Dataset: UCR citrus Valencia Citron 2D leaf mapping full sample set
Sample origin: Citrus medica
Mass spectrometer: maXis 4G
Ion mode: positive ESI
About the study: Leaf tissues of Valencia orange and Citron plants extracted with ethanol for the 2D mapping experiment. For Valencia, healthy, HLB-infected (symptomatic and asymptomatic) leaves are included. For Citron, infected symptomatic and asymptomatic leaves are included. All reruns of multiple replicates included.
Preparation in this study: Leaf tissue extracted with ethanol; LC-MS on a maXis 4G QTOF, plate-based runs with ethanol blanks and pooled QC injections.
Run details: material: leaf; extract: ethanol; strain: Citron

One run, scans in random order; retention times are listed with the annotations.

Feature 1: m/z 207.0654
93.0709:20[C7H9+ (loss of C4H2O4)] 95.0867:15 120.0577:13 121.0254:17 137.0641:16 148.0155:17 148.0623:12 149.0270:21 151.0770:45 152.0805:13 159.0227:18 160.0343:17 163.0411:31 164.0457:56 179.0719:20 192.0410:135 198.0851:14 207.0647:999[C11H11O4+ precursor]
Ion C11H11O4+, likely [M+H]+ of C11H10O4; structure open. Likely class: Coumarins and derivatives. RT = 4.13 min.
Possible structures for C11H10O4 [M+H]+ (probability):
Citropten, COc1cc(OC)c2ccc(=O)oc2c1 0.10
7-hydroxy-5-methoxy-3-methylchromen-2-one, COc1cc(O)cc2oc(=O)c(C)cc12 0.10
5-hydroxy-7-methoxy-6-methylchromen-4-one, COc1cc2occc(=O)c2c(O)c1C 0.04
not listed 0.76

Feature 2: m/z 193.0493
89.0603:14 90.9464:8 109.0632:22[C7H9O+ (loss of C3O3)] 121.0633:16[C8H9O+ (loss of C2O3)] 137.0591:100[C8H9O2+ (loss of C2O2)] 149.0606:47[C9H9O2+ (loss of CO2)] 150.9533:7 152.0311:16 160.9613:6 165.0542:34[C9H9O3+ (loss of CO)] 173.9432:11 176.9851:8 189.0289:11 191.1059:7 193.0497:999[C10H9O4+ precursor]
Ion formula C10H9O4+; adduct and structure open. RT = 2.73 min.
Possible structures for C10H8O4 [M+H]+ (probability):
3,7-dihydroxy-8-methylchromen-2-one, Cc1c(O)ccc2cc(O)c(=O)oc12 0.10
5,7-dihydroxy-4-methylcoumarin, Cc1cc(=O)oc2cc(O)cc(O)c12 0.06
not listed 0.84

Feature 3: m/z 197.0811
84.9486:65 111.9779:56 129.9477:79 137.0602:999[C8H9O2+ (loss of C2H4O2)] 138.0664:174 160.9708:65 168.9939:42 173.9864:62 179.0276:53 179.0697:766[C10H11O3+ (loss of H2O)] 180.0726:166 181.0759:51 187.0433:84 197.0814:227[C10H13O4+ precursor]
Ion C10H13O4+, likely [M+H]+ of C10H12O4; structure open. RT = 1.93 min.
Possible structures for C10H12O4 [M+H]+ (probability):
4Hydroxy3MEthoxyPhenylPropionic acid, COc1cc(CCC(=O)O)ccc1O 0.30
COc1ccc(CCC(=O)O)cc1O 0.07
not listed 0.63

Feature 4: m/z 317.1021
132.0206:96 149.0582:141[C9H9O2+ (loss of C8H8O4)] 175.0379:313[C10H7O3+ (loss of C7H10O3)] 181.1131:76 201.0192:93 206.9752:93 217.0261:93 218.0245:124 229.9989:79 231.0281:999[C12H7O5+ (loss of C5H10O)] 232.0360:214 233.0439:586[C12H9O5+ (loss of C5H8O)] 234.0496:93 246.0647:100 255.0094:86 299.0947:141 304.2033:86 317.1024:103[C17H17O6+ precursor]
Ion C17H17O6+, likely [M+H]+ of C17H16O6; structure open. Likely class: Coumarins and derivatives. RT = 5.06 min.
Possible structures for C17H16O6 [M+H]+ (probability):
Byakangelicol, COc1c2ccoc2c(OCC2OC2(C)C)c2oc(=O)ccc12 0.08
Isobyakangelicol, COc1c2ccoc2c(OCC(=O)C(C)C)c2oc(=O)ccc12 0.06
Apaensin, C=C(C)C(O)COc1c2ccoc2c(OC)c2oc(=O)ccc12 0.05
not listed 0.81

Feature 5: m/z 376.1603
137.0605:565[C8H9O2+] 147.0452:127 159.0003:78 179.0701:635[C10H11O3+ (loss of C6H15NO6)] 183.0139:131[C4H7O8+ (loss of C12H19NO)] 193.0130:111[C9H5O5+ (loss of C7H21NO4)] 195.0136:86[C5H7O8+ (loss of C11H19NO)] 197.0827:999 198.0806:323 201.0081:98 219.0157:123 224.9681:111 237.0308:131 239.0529:94 273.0683:143 295.8476:78 297.0801:143 356.2025:115
Ion formula C16H26NO9+; adduct and structure open. RT = 1.93 min
